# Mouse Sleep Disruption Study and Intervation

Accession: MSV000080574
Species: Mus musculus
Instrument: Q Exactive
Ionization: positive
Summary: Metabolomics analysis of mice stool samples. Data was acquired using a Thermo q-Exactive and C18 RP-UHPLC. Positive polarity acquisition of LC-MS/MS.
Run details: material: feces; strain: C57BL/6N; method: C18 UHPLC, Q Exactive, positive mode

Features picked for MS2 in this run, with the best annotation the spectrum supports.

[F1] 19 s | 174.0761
128.070  100 (C6H10NO2+ (loss of CH2O2)) | 70.065  25 (C4H8N+) | 112.076  25 (C6H10NO+ (loss of CH2O3)) | 174.076  19 (precursor) | 116.070  17 (C5H10NO2+ (loss of C2H2O2)) | 82.065  13 (C5H8N+ (loss of C2H4O4)) | 114.055  12 (C5H8NO2+ (loss of C2H4O2)) | 129.074  7 |
60.056  6 | 72.081  5 (C4H10N+) | 115.086  4 | 130.050  4 | 128.107  3 | 84.044  3 | 129.102  3 | 158.081  2 |
130.097  2 | 158.092  2
Call: Ion C7H12NO4+, likely [M+H]+ of C7H11NO4; structure open. Estimated probability 0.96.
Possible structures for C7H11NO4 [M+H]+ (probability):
- 2,6-Piperidinedicarboxylic acid, O=C(O)C1CCCC(C(=O)O)N1: 14%
- something else: 86%

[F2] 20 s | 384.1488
204.087  100 (C8H14NO5+) | 138.055  94 (C7H8NO2+) | 126.055  59 (C6H8NO2+) | 186.076  48 (C8H12NO4+) | 168.065  38 (C8H10NO3+) | 144.065  28 (C6H10NO3+) | 84.044  12 (C4H6NO+) | 150.077  11 |
222.097  10 (C8H16NO6+) | 205.090  8 | 236.113  7 (C9H18NO6+) | 139.058  7 | 150.059  6 | 60.045  4 (C2H6NO+) | 98.060  4 (C5H8NO+) | 187.079  4 |
148.060  4 | 96.044  4
Call: [M+H]+ of C14H25NO11: Gal.beta.1-4GlcNAc, CC(=O)NC1C(O)OC(CO)C(OC2OC(CO)C(O)C(O)C2O)C1O, or an isomer much like it. Estimated probability 0.98.
Possible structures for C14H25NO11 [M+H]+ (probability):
- Gal.beta.1-4GlcNAc, CC(=O)NC1C(O)OC(CO)C(OC2OC(CO)C(O)C(O)C2O)C1O: 27%
- Glycan Lacto-N-biose, CC(=O)NC1C(O)OC(CO)C(O)C1OC1OC(CO)C(O)C(O)C1O: 14%
- beta-Galp-(1->6)-GlcNAcp, CC(=O)NC1C(O)OC(COC2OC(CO)C(O)C(O)C2O)C(O)C1O: 7%
- beta-GalpNAc-(1->2)-Galp, CC(=O)NC1C(OC2C(O)OC(CO)C(O)C2O)OC(CO)C(O)C1O: 3%
- something else: 49%

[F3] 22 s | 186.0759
116.070  100 (C5H10NO2+ (loss of C3H2O2)) | 138.055  34 (C7H8NO2+ (loss of CH4O2)) | 144.065  22 (C6H10NO3+ (loss of C2H2O)) | 70.065  17 (C4H8N+) | 126.055  17 (C6H8NO2+ (loss of C2H4O2)) | 98.060  9 (C5H8NO+ (loss of C3H4O3)) | 128.070  8 (C6H10NO2+ (loss of C2H2O2)) | 113.000  8 |
96.044  8 (C5H6NO+ (loss of C3H6O3)) | 186.076  7 (precursor) | 168.065  5 (C8H10NO3+ (loss of H2O)) | 84.044  5 (C4H6NO+) | 60.045  4 (C2H6NO+) | 97.028  4 | 139.058  4 | 84.081  3 |
109.028  3 | 140.070  3
Call: The ion is C8H12NO4+. Possibly formed in the source. Estimated probability 1.00.

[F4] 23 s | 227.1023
116.070  100 (C5H10NO2+) | 84.044  52 (C4H6NO+) | 227.102  43 (precursor) | 70.065  34 (C4H8N+) | 112.050  22 | 84.081  19 (C5H10N+) | 182.044  16 (C8H8NO4+ (loss of C2H7N)) | 181.097  15 (C9H13N2O2+ (loss of CH2O2)) |
210.039  12 | 209.092  12 (C10H13N2O3+ (loss of H2O)) | 140.034  10 (C6H6NO3+ (loss of C4H9NO)) | 209.128  9 | 110.071  9 | 117.074  6 | 156.077  6 | 154.050  5 (C7H8NO3+ (loss of C3H7NO)) |
86.060  5 (C4H8NO+) | 83.060  5 (C4H7N2+)
Call: Ion C10H15N2O4+, likely [M+H]+ of C10H14N2O4; structure open. Estimated probability 0.80.
Possible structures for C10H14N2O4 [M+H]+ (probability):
- PyroGlu-Pro, O=C1CCC(C(=O)N2CCCC2C(=O)O)N1: 28%
- something else: 72%

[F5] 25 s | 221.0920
175.086  100 (C10H11N2O+ (loss of CH2O2)) | 158.060  59 (C10H8NO+ (loss of CH5NO2)) | 157.076  43 (C10H9N2+ (loss of CH2O2 + H2O)) | 203.081  37 (C11H11N2O2+ (loss of H2O)) | 130.065  34 (C9H8N+ (loss of C2H5NO3)) | 132.044  14 (C8H6NO+ (loss of C3H7NO2)) | 221.092  14 (precursor) | 176.090  12 |
202.143  12 | 174.112  7 | 159.063  7 | 58.066  7 (C3H8N+) | 178.122  7 | 119.049  6 (C8H7O+) | 150.058  6 | 204.085  5 |
176.071  5 (C10H10NO2+ (loss of CH3NO)) | 204.065  4
Call: Ion C11H13N2O3+, likely [M+H]+ of C11H12N2O3; structure open. Estimated probability 0.94.
Possible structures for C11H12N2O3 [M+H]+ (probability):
- Oxindolylalanine, NC(CC1C(=O)Nc2ccccc21)C(=O)O: 38%
- 2-amino-3-(3-hydroxyindol-3-yl)propanoic acid, NC(CC1(O)C=Nc2ccccc21)C(=O)O: 6%
- O=CC1CC2(O)c3ccccc3NC2(O)N1: 4%
- something else: 52%

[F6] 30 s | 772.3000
138.055  100 (C7H8NO2+) | 276.107  72 (C11H18NO7+) | 126.055  72 (C6H8NO2+) | 186.076  44 (C8H12NO4+) | 168.065  36 (C8H10NO3+) | 84.044  17 (C4H6NO+) | 144.066  16 (C6H10NO3+) | 204.087  11 (C8H14NO5+) |
139.058  9 | 277.110  7 | 127.058  4 | 294.119  3 | 187.079  3 | 98.060  3 | 96.044  3 | 479.187  2 |
468.314  2 | 368.784  2
Call: The ion is C30H50N3O20+. Likely class: Organooxygen compounds. Estimated probability 0.97.

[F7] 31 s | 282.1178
166.072  100 (C6H8N5O+) | 120.081  15 (C8H10N+) | 74.060  13 (C3H8NO+) | 137.046  12 (C5H5N4O+) | 70.065  11 (C4H8N+) | 136.062  11 (C5H6N5+) | 84.081  9 (C5H10N+) | 88.112  9 |
182.081  8 (C9H12NO3+) | 167.075  6 | 72.081  3 | 117.054  3 | 136.076  3 | 99.044  3 | 165.055  3 | 116.071  3 |
86.096  3 | 110.071  3
Call: Ion C11H16N5O4+, likely [M+H]+ of C11H15N5O4; structure open. Estimated probability 0.94.

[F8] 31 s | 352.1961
202.143  100 (C10H20NO3+) | 220.154  76 (C10H22NO4+) | 146.081  27 (C6H12NO3+) | 352.196  21 (precursor) | 334.185  18 (C15H28NO7+ (loss of H2O)) | 203.147  12 | 88.112  11 (C5H14N+) | 73.029  10 (C3H5O2+) |
221.158  10 | 57.034  8 (C3H5O+) | 85.029  8 (C4H5O2+) | 120.081  7 (C8H10N+) | 115.039  6 (C5H7O3+) | 84.081  6 (C5H10N+) | 184.133  5 (C10H18NO2+) | 166.086  4 (C9H12NO2+) |
133.050  4 | 97.028  4
Call: The ion is C15H30NO8+. Estimated probability 0.96.

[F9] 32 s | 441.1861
138.055  100 (C7H8NO2+) | 120.081  47 (C8H10N+) | 276.107  41 (C11H18NO7+) | 166.086  40 (C9H12NO2+) | 186.076  40 (C8H12NO4+) | 168.065  38 (C8H10NO3+) | 144.065  20 (C6H10NO3+) | 126.055  18 (C6H8NO2+) |
139.058  9 | 277.110  5 | 98.060  5 (C5H8NO+) | 121.084  4 | 70.065  4 | 187.079  3 | 84.081  3 | 96.044  3 |
116.071  3 | 84.044  2
Call: Ion C20H29N2O9+, likely [M+H]+ of C20H28N2O9; structure open. Estimated probability 1.00.

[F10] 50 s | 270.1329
270.133  100 (precursor) | 140.070  30 (C7H10NO2+) | 224.128  28 (C12H18NO3+ (loss of CH2O2)) | 85.065  15 (C5H9O+) | 211.144  14 | 86.096  13 (C5H12N+) | 70.066  11 (C4H8N+) | 88.076  6 (C4H10NO+) |
84.081  5 (C5H10N+) | 69.070  5 (C5H9+) | 72.081  5 (C4H10N+) | 74.060  5 (C3H8NO+) | 67.055  4 (C5H7+) | 225.131  4 | 102.091  3 (C5H12NO+) | 150.054  3 (C8H8NO2+) |
148.112  3 (C10H14N+) | 110.072  3
Call: Ion C13H20NO5+, likely [M+H]+ of C13H19NO5; structure open. Estimated probability 0.77.

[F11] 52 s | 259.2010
84.081  100 (C5H10N+) | 130.086  94 (C6H12NO2+) | 101.071  70 (C4H9N2O+) | 132.102  64 (C6H14NO2+) | 86.097  63 (C5H12N+) | 259.201  47 (precursor) | 129.066  35 (C5H9N2O2+) | 196.170  20 (C12H22NO+ (loss of CH5NO2)) |
172.942  17 | 195.959  14 | 129.102  10 (C6H13N2O+) | 131.089  5 | 72.081  5 (C4H10N+) | 70.065  5 (C4H8N+) | 190.953  4 | 213.969  4 |
154.932  4 | 85.084  4
Call: Ion C13H27N2O3+, likely [M+H]+ of C13H26N2O3; structure open. Estimated probability 0.94.

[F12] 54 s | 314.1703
149.060  100 (C9H9O2+) | 314.170  89 (precursor) | 268.165  45 (C13H22N3O3+ (loss of CH2O2)) | 168.077  42 (C7H10N3O2+) | 214.082  41 (C8H12N3O4+) | 268.096  24 | 105.033  18 (C7H5O+) | 84.081  12 (C5H10N+) |
110.071  12 (C5H8N3+) | 86.096  9 (C5H12N+) | 156.077  8 (C6H10N3O2+) | 70.065  7 (C4H8N+) | 170.092  5 (C7H12N3O2+) | 153.066  4 (C7H9N2O2+) | 286.106  4 | 72.081  3 |
269.169  3 | 95.060  3
Call: The ion is C14H24N3O5+. This ion alone may not settle the call. Estimated probability 0.90.

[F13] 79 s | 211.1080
140.034  100 (C6H6NO3+ (loss of C4H9N)) | 122.096  75 (C8H12N+ (loss of C2H3NO3)) | 72.081  65 (C4H10N+) | 211.107  31 (precursor) | 152.034  28 (C7H6NO3+ (loss of C3H9N)) | 150.091  27 (C9H12NO+ (loss of CH3NO2)) | 167.118  22 (C9H15N2O+ (loss of CO2)) | 139.123  19 (C8H15N2+ (loss of C2O3)) |
194.081  18 (C10H12NO3+ (loss of NH3)) | 120.081  16 (C8H10N+ (loss of C2H5NO3)) | 122.024  14 (C6H4NO2+ (loss of C4H11NO)) | 141.038  10 | 71.086  10 (C5H11+) | 108.044  8 (C6H6NO+) | 175.086  8 (C10H11N2O+ (loss of 2 H2O)) | 148.076  7 (C9H10NO+ (loss of CH5NO2)) |
112.039  6 (C5H6NO2+ (loss of C5H9NO)) | 70.065  6 (C4H8N+)
Call: Ion C10H15N2O3+, likely [M+H]+ of C10H14N2O3; structure open. Estimated probability 0.89.
Possible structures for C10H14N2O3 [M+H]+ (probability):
- NCCCCn1c(C=O)ccc1C(=O)O (in silico): 12%
- something else: 88%

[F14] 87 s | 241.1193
134.096  100 (C9H12N+) | 197.128  47 (C10H17N2O2+ (loss of CO2)) | 84.081  29 (C5H10N+) | 130.086  17 (C6H12NO2+) | 135.099  11 | 198.132  7 | 68.050  3 | 151.123  3 |
129.102  3 | 86.097  2 | 180.102  2 | 194.943  1 | 70.065  1 | 152.107  1 | 85.084  1
Call: Ion C11H17N2O4+, likely [M+H]+ of C11H16N2O4; structure open. Estimated probability 0.91.
Possible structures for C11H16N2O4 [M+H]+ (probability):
- NC(CCCCn1cccc1C(=O)O)C(=O)O (in silico): 12%
- something else: 88%

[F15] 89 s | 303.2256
84.081  100 (C5H10N+) | 303.227  84 (precursor) | 130.086  66 (C6H12NO2+) | 86.097  17 (C5H12N+) | 72.081  16 (C4H10N+) | 70.065  13 (C4H8N+) | 128.070  11 (C6H10NO2+) | 147.113  10 (C6H15N2O2+) |
129.102  10 (C6H13N2O+) | 258.206  5 (C14H28NO3+ (loss of CH3NO)) | 156.138  5 (C9H18NO+) | 116.070  4 (C5H10NO2+) | 174.149  4 (C9H20NO2+) | 143.118  3 | 139.112  3 (C9H15O+) | 285.217  3 (C15H29N2O3+ (loss of H2O)) |
85.084  3 | 234.087  3
Call: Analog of Lys-C8:0 (CCCCCCCC(=O)NC(CCCCN)C(=O)O); mass difference +30.0106, +CH2O. Formula C15H30N2O4, [M+H]+. The formula is firmer than the structure.

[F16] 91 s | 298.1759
298.175  100 (precursor) | 252.170  82 (C13H22N3O2+ (loss of CH2O2)) | 110.071  37 (C5H8N3+) | 95.060  14 (C5H7N2+) | 253.175  10 | 84.081  10 (C5H10N+) | 86.096  7 (C5H12N+) | 70.065  7 (C4H8N+) |
156.077  6 (C6H10N3O2+) | 232.928  6 | 237.160  6 (C13H21N2O2+ (loss of CH3NO2)) | 254.187  3 (C13H24N3O2+ (loss of CO2)) | 130.086  3 | 120.081  3 (C8H10N+) | 156.138  2 | 112.087  2 (C5H10N3+) |
72.081  2 (C4H10N+) | 84.045  2 (C4H6NO+)
Call: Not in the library, but it fragments like a known compound (CCCCCCCCC(=O)NC(Cc1c[nH]cn1)C(=O)O) offset by +1.9793 = +O -CH2. Formula C14H23N3O4, [M+H]+. The formula is firmer than the structure.

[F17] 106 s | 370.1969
370.197  100 (precursor) | 324.191  55 (C16H26N3O4+ (loss of CH2O2)) | 110.071  27 (C5H8N3+) | 70.065  14 (C4H8N+) | 86.096  10 (C5H12N+) | 215.138  9 (C10H19N2O3+) | 325.197  8 | 95.060  8 (C5H7N2+) |
84.081  7 (C5H10N+) | 72.081  5 (C4H10N+) | 116.071  4 (C5H10NO2+) | 129.102  4 (C6H13N2O+) | 156.076  3 (C6H10N3O2+) | 326.207  3 (C16H28N3O4+ (loss of CO2)) | 306.180  3 (C16H24N3O3+ (loss of CH2O2 + H2O)) | 309.178  3 |
113.071  2 (C5H9N2O+) | 83.060  1
Call: Ion formula probably C17H28N3O6+. This ion alone may not settle the call. Estimated probability 0.83.

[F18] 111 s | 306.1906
306.190  100 (precursor) | 246.170  67 (C12H24NO4+ (loss of C2H4O2)) | 228.159  60 (C12H22NO3+ (loss of C2H6O3)) | 210.149  28 (C12H20NO2+ (loss of C2H8O4)) | 70.065  28 (C4H8N+) | 252.159  21 (C14H22NO3+ (loss of 3 H2O)) | 144.066  17 (C6H10NO3+) | 132.065  16 (C5H10NO3+) |
270.169  14 (C14H24NO4+ (loss of 2 H2O)) | 86.096  14 (C5H12N+) | 288.180  13 (C14H26NO5+ (loss of H2O)) | 62.060  11 (C2H8NO+) | 247.173  11 | 112.087  9 | 84.081  9 (C5H10N+) | 229.162  8 |
177.050  6 | 114.055  5 (C5H8NO2+)
Call: Ion C14H28NO6+, likely [M+H]+ of C14H27NO6; structure open. Estimated probability 0.87.

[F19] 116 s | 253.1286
253.129  100 (precursor) | 236.103  21 (C11H14N3O3+ (loss of NH3)) | 122.096  18 (C8H12N+) | 194.081  17 (C10H12NO3+ (loss of CH5N3)) | 152.034  15 (C7H6NO3+) | 150.091  9 (C9H12NO+) | 108.044  6 (C6H6NO+) | 72.081  6 (C4H10N+) |
147.092  5 (C9H11N2+) | 218.093  5 (C11H12N3O2+ (loss of H2O + NH3)) | 192.113  5 (C10H14N3O+ (loss of CH3NO2)) | 193.097  5 (C10H13N2O2+ (loss of CH4N2O)) | 104.107  4 (C5H14NO+) | 120.081  4 (C8H10N+) | 149.107  4 (C9H13N2+) | 164.118  4 (C9H14N3+ (loss of C2H3NO3)) |
148.075  4 (C9H10NO+) | 237.107  4
Call: Ion C11H17N4O3+, likely [M+H]+ of C11H16N4O3; structure open. Estimated probability 0.94.

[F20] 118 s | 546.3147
86.097  100 (C5H12N+) | 187.108  41 (C8H15N2O3+) | 159.113  37 (C7H15N2O2+) | 72.081  34 (C4H10N+) | 301.073  31 | 269.135  31 (C9H21N2O7+) | 300.190  27 (C14H26N3O4+) | 213.160  23 (C11H21N2O2+) |
247.128  20 (C10H19N2O5+) | 70.065  20 (C4H8N+) | 185.165  20 (C10H21N2O+) | 267.120  14 (C9H19N2O7+) | 148.060  12 (C5H10NO4+) | 267.077  10 (C15H11N2O3+) | 129.102  9 (C6H13N2O+) | 267.165  4 (C9H23N4O5+) |
87.100  4 | 84.081  4
Call: Ion C24H44N5O9+, likely [M+H]+ of C24H43N5O9; structure open. Estimated probability 0.93.
